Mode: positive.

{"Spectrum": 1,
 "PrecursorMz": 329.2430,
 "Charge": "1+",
 "ions": [[162.1124, 100, "C7H16NO3+"], [168.1382, 29, "C10H18NO+"], [270.1696, 22, "C14H24NO4+"], [85.0284, 10, "C4H5O2+"], [329.2431, 7, "precursor"], [186.1487, 7, "C10H20NO2+"], [60.0812, 3], [103.0389, 3], [163.1160, 3], [271.1732, 1], [169.1417, 1]]}
Interpretation: Tentative composition C17H33N2O4+. (p = 0.68). Retention time: 4.2 min.
Candidates for C17H32N2O4 [M+H]+, with the chance of each: C[N+](C)(C)CC(CC(=O)[O-])OC(=O)CC1(CCN)CCCCC1 (in silico) (0.09) | CCCCCCCC(=N)CC(=O)OC(CC(=O)[O-])C[N+](C)(C)C (in silico) (0.05) | something else (0.86)

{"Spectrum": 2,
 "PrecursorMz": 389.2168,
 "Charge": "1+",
 "ions": [[255.1588, 100, "C14H23O4+"], [237.1484, 53, "C14H21O3+"], [219.1381, 50], [209.1535, 36, "C13H21O2+"], [173.1325, 35, "C13H17+"], [201.1270, 29, "C14H17O+"], [167.1429, 27, "C11H19O+"], [121.0647, 22, "C8H9O+"], [191.1431, 21, "C13H19O+"], [135.0803, 20, "C9H11O+"], [95.0854, 18, "C7H11+"], [81.0700, 16, "C6H9+"], [107.0854, 12, "C8H11+"], [183.1164, 12, "C14H15+"]]}
Interpretation: Likely formula C19H32O8 ([M+H]+, ion C19H33O8+). (p = 0.97). Retention time: 4.2 min.

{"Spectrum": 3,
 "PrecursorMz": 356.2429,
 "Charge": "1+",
 "ions": [[356.2431, 100, "precursor"], [153.1273, 86, "C10H17O+"], [135.1167, 33, "C10H15+"], [85.0284, 23, "C4H5O2+"], [67.0545, 22, "C5H7+"], [60.0812, 20, "C3H10N+"], [93.0698, 19, "C7H9+"], [79.0543, 18, "C6H7+"], [107.0855, 14, "C8H11+"], [69.0701, 8, "C5H9+"], [83.0492, 7, "C5H7O+"], [81.0700, 7, "C6H9+"], [57.0703, 6, "C4H9+"], [144.1018, 6, "C7H14NO2+"]]}
Interpretation: Composition C19H34NO5+; not identified further. (p = 1.00). Retention time: 4.2 min.

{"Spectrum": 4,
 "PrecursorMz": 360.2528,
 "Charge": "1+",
 "ions": [[319.2264, 100, "C20H31O3+"], [85.0285, 30, "C4H5O2+"], [273.2208, 26, "C19H29O+"], [255.2109, 19, "C19H27+"], [301.2157, 19, "C20H29O2+"], [109.1011, 12, "C8H13+"], [320.2291, 9], [121.1011, 9, "C9H13+"], [95.0856, 8, "C7H11+"], [133.1011, 6, "C10H13+"], [81.0702, 6, "C6H9+"], [165.1276, 5, "C11H17O+"], [107.0853, 5, "C8H11+"], [147.1164, 5, "C11H15+"]]}
Interpretation: Composition C22H34NO3+; not identified further. (p = 0.93). Retention time: 4.2 min.

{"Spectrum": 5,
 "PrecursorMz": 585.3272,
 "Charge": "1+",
 "ions": [[355.2631, 100, "C24H35O2+"], [373.2729, 44, "C24H37O3+"], [159.1173, 19, "C12H15+"], [337.2518, 16], [147.1167, 8, "C11H15+"], [356.2661, 8], [173.1322, 7, "C13H17+"], [374.2756, 5], [199.1481, 5, "C15H19+"], [127.1115, 5, "C8H15O+"], [135.1169, 5, "C10H15+"], [123.1167, 5, "C9H15+"], [273.1947, 4], [284.1660, 4]]}
Interpretation: Composition C30H49O11+; not identified further. (p = 0.99). Retention time: 4.4 min.
Candidates for C30H48O11 [M+H]+, with the chance of each: hyocholate 6-O-(beta-glucuronate), CC(CCC(=O)O)C1CCC2C3C(O)C(OC4OC(C(=O)O)C(O)C(O)C4O)C4CC(O)CCC4(C)C3CCC12C (0.08) | CC(CCC(=O)O)C1CCC2C3C(OC4OC(C(=O)O)C(O)C(O)C4O)C(O)C4CC(O)CCC4(C)C3CCC12C (0.06) | something else (0.86)

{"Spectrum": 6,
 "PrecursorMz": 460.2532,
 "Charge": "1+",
 "ions": [[189.1637, 100, "C14H21+"], [249.1847, 81, "C16H25O2+"], [121.1010, 45, "C9H13+"], [231.1740, 44, "C16H23O+"], [81.0699, 38, "C6H9+"], [95.0855, 36, "C7H11+"], [107.0855, 36, "C8H11+"], [203.1795, 30, "C15H23+"], [133.1010, 30, "C10H13+"], [119.0854, 28, "C9H11+"], [149.1325, 28, "C11H17+"], [213.1635, 28, "C16H21+"], [109.1011, 22, "C8H13+"], [135.1169, 21, "C10H15+"]]}
Interpretation: Likely formula C22H34O9 ([M+NH4]+, ion C22H38NO9+). (p = 0.99). Retention time: 4.4 min.

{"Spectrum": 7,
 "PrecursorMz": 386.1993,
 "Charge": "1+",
 "ions": [[160.0604, 100, "C6H10NO4+"], [85.0284, 73, "C4H5O2+"], [114.0549, 51, "C5H8NO2+"], [69.0701, 34, "C5H9+"], [322.1830, 31, "C18H28NO2S+"], [308.1669, 27, "C17H26NO2S+"], [142.0498, 20, "C6H8NO3+"], [81.0699, 19, "C6H9+"], [88.0393, 18, "C3H6NO2+"], [95.0855, 18, "C7H11+"], [93.0698, 14, "C7H9+"], [123.0262, 12, "C7H7S+"], [60.0812, 12, "C3H10N+"], [105.0699, 12, "C8H9+"]]}
Interpretation: Tentative composition C19H32NO5S+. (p = 0.81). Retention time: 4.4 min.

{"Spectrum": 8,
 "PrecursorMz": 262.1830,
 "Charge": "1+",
 "ions": [[245.1566, 100, "C13H25O2S+"], [149.1325, 92, "C11H17+"], [167.1430, 67, "C11H19O+"], [83.0855, 25, "C6H11+"], [61.0110, 24, "C2H5S+"], [185.1535, 23, "C11H21O2+"], [107.0854, 21, "C8H11+"], [209.1173, 20], [69.0701, 17, "C5H9+"], [93.0698, 15, "C7H9+"], [121.1011, 14, "C9H13+"], [109.1013, 13, "C8H13+"], [95.0854, 11, "C7H11+"], [81.0700, 11, "C6H9+"]]}
Interpretation: Precursor ion composition C13H28NO2S+; no structure assigned. Retention time: 4.4 min.

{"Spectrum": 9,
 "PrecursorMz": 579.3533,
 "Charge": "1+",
 "ions": [[385.3098, 100, "C26H41O2+"], [114.0661, 37], [141.0180, 34, "C6H5O4+"], [349.2874, 29, "C26H37+"], [129.0910, 23, "C7H13O2+"], [145.1011, 21, "C11H13+"], [227.1791, 21, "C17H23+"], [367.2986, 20, "C26H39O+"], [147.1168, 20, "C11H15+"], [253.1938, 20], [135.1170, 12, "C10H15+"], [95.0855, 12, "C7H11+"], [213.1643, 12, "C16H21+"], [159.1166, 11, "C12H15+"]]}
Interpretation: Composition C32H51O9+; not identified further. (p = 0.99). Retention time: 4.5 min.

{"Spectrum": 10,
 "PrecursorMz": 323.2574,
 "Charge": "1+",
 "ions": [[81.0700, 100, "C6H9+"], [95.0857, 94, "C7H11+"], [109.1012, 90, "C8H13+"], [123.1165, 68, "C9H15+"], [121.1012, 63, "C9H13+"], [69.0702, 61, "C5H9+"], [107.0858, 60, "C8H11+"], [83.0857, 58, "C6H11+"], [305.1721, 48], [149.1325, 43, "C11H17+"], [135.1167, 43, "C10H15+"], [133.1012, 42, "C10H13+"], [93.0698, 42, "C7H9+"], [97.1013, 41, "C7H13+"]]}
Interpretation: Composition C20H35O3+; not identified further. (p = 1.00). Retention time: 4.5 min.

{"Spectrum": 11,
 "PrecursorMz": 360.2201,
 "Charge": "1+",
 "ions": [[85.0285, 100, "C4H5O2+"], [360.2207, 53, "precursor"], [130.0862, 30, "C6H12NO2+"], [60.0812, 14, "C3H10N+"], [253.1433, 11, "C14H21O4+"], [109.1012, 10, "C8H13+"], [298.2006, 7, "C16H28NO4+"], [151.1117, 7, "C10H15O+"], [81.0700, 7, "C6H9+"], [133.1012, 5, "C10H13+"], [84.0808, 5, "C5H10N+"], [67.0545, 5, "C5H7+"], [144.1019, 5, "C7H14NO2+"], [148.0967, 4, "C6H14NO3+"]]}
Interpretation: Tentative composition C18H34NO4S+. (p = 0.81). Retention time: 4.5 min.

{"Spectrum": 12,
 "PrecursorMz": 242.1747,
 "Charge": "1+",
 "ions": [[72.0810, 100, "C4H10N+"], [118.0863, 92, "C5H12NO2+"], [178.9747, 86], [160.9645, 69], [132.9694, 55], [97.1012, 40, "C7H13+"], [242.1753, 29, "precursor"], [55.0547, 24, "C4H7+"], [150.9801, 23], [83.0856, 22, "C6H11+"], [116.9742, 20], [69.0703, 10, "C5H9+"], [125.0962, 8, "C8H13O+"], [121.1010, 8, "C9H13+"]]}
Interpretation: Composition C13H24NO3+; not identified further. Likely class: Carboxylic acids and derivatives. (p = 1.00). Retention time: 4.5 min.

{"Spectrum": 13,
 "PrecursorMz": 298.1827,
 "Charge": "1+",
 "ions": [[161.1325, 100, "C12H17+"], [119.0855, 67, "C9H11+"], [105.0699, 45, "C8H9+"], [79.0544, 42, "C6H7+"], [95.0855, 42, "C7H11+"], [93.0698, 41, "C7H9+"], [81.0700, 41, "C6H9+"], [133.1012, 36, "C10H13+"], [91.0542, 31, "C7H7+"], [109.1011, 31, "C8H13+"], [67.0545, 31, "C5H7+"], [115.0576, 30, "C6H11S+"], [281.1561, 29, "C16H25O2S+"], [121.1011, 27, "C9H13+"]]}
Interpretation: Precursor ion composition C16H28NO2S+; no structure assigned. Retention time: 4.5 min.

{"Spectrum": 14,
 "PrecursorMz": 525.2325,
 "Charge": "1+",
 "ions": [[313.1789, 100, "C20H25O3+"], [331.1901, 60, "C20H27O4+"], [95.0853, 52, "C7H11+"], [151.0752, 46, "C9H11O2+"], [349.1989, 45], [191.1068, 35, "C12H15O2+"], [229.1585, 34, "C16H21O+"], [285.1849, 13, "C19H25O2+"], [109.1014, 13, "C8H13+"], [205.1226, 13, "C13H17O2+"], [93.0697, 12, "C7H9+"], [105.0703, 11, "C8H9+"], [141.0182, 10, "C6H5O4+"], [333.2041, 10]]}
Interpretation: Composition C26H37O11+; not identified further. (p = 0.98). Retention time: 4.6 min.

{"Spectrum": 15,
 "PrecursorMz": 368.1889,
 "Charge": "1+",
 "ions": [[122.0269, 100, "C3H8NO2S+"], [131.0854, 66, "C10H11+"], [117.0697, 56, "C9H9+"], [187.1482, 54, "C14H19+"], [91.0541, 50, "C7H7+"], [145.1007, 43, "C11H13+"], [79.0544, 36, "C6H7+"], [81.0701, 33, "C6H9+"], [93.0698, 32, "C7H9+"], [107.0856, 32, "C8H11+"], [95.0856, 32, "C7H11+"], [105.0699, 30, "C8H9+"], [133.1012, 27, "C10H13+"], [119.0857, 25, "C9H11+"]]}
Interpretation: Likely formula C19H29NO4S ([M+H]+, ion C19H30NO4S+). (p = 0.81). Retention time: 4.6 min.

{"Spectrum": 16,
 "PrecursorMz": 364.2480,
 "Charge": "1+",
 "ions": [[85.0285, 100, "C4H5O2+"], [364.2488, 70, "precursor"], [161.1325, 21, "C12H17+"], [203.1434, 15, "C14H19O+"], [60.0812, 14, "C3H10N+"], [185.1324, 14, "C14H17+"], [95.0855, 9, "C7H11+"], [119.0856, 7, "C9H11+"], [133.1010, 7, "C10H13+"], [203.1071, 7, "C13H15O2+"], [105.0699, 7, "C8H9+"], [305.1364, 7], [280.1512, 7], [81.0698, 6, "C6H9+"]]}
Interpretation: Composition C21H34NO4+; not identified further. Likely class: Fatty Acyls. (p = 1.00). Retention time: 4.7 min.

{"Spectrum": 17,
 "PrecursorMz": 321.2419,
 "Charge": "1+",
 "ions": [[81.0701, 100, "C6H9+"], [95.0855, 96, "C7H11+"], [109.1009, 94, "C8H13+"], [107.0855, 92, "C8H11+"], [83.0856, 81, "C6H11+"], [69.0701, 79, "C5H9+"], [121.1010, 65, "C9H13+"], [137.0956, 63, "C9H13O+"], [93.0699, 63, "C7H9+"], [123.1170, 57, "C9H15+"], [158.9962, 57], [321.2435, 55, "precursor"], [119.0853, 48, "C9H11+"], [149.1326, 46, "C11H17+"]]}
Interpretation: Composition C20H33O3+; not identified further. (p = 1.00). Retention time: 4.7 min.

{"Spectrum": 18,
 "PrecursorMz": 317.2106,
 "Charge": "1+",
 "ions": [[85.0285, 100, "C4H5O2+"], [95.0855, 35, "C7H11+"], [317.2112, 33, "precursor"], [203.1798, 30, "C15H23+"], [299.2361, 24], [107.0854, 23, "C8H11+"], [81.0698, 23, "C6H9+"], [121.1010, 19, "C9H13+"], [161.1319, 19, "C12H17+"], [299.1997, 18, "C20H27O2+"], [109.1010, 18, "C8H13+"], [135.1167, 17, "C10H15+"], [281.2261, 16], [93.0700, 15, "C7H9+"]]}
Interpretation: Composition C20H29O3+; not identified further. (p = 0.99). Retention time: 4.7 min.

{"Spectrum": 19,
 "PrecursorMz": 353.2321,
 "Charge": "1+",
 "ions": [[81.0700, 100, "C6H9+"], [121.1012, 77, "C9H13+"], [95.0855, 72, "C7H11+"], [107.0855, 68, "C8H11+"], [85.0286, 50, "C4H5O2+"], [149.1325, 50, "C11H17+"], [109.1013, 47, "C8H13+"], [135.1170, 43, "C10H15+"], [123.1167, 39, "C9H15+"], [93.0699, 38, "C7H9+"], [127.0388, 37, "C6H7O3+"], [185.0418, 33], [119.0855, 31, "C9H11+"], [147.1170, 30, "C11H15+"]]}
Interpretation: Likely formula C20H32O5 ([M+H]+, ion C20H33O5+). (p = 0.91). Retention time: 4.7 min.

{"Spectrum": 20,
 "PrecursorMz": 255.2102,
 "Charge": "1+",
 "ions": [[255.2104, 100, "precursor"], [159.1168, 27, "C12H15+"], [145.1012, 23, "C11H13+"], [173.1324, 19, "C13H17+"], [131.0855, 17, "C10H11+"], [119.0855, 11, "C9H11+"], [185.1325, 11, "C14H17+"], [199.1479, 10, "C15H19+"], [147.1168, 10, "C11H15+"], [95.0855, 10, "C7H11+"], [133.1011, 10, "C10H13+"], [109.1011, 9, "C8H13+"], [161.1324, 9, "C12H17+"], [123.1167, 8, "C9H15+"]]}
Interpretation: Composition C19H27+; not identified further. (p = 1.00). Retention time: 4.8 min.

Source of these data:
Sample origin: Homo sapiens
Instrument: Q Exactive
Study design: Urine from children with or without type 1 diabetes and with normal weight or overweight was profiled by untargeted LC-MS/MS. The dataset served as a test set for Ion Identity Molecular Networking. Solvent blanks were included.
Method: C18 RP-UHPLC, positive mode, Q Exactive
Material: urine
Study: IIN - Seed Urine Data
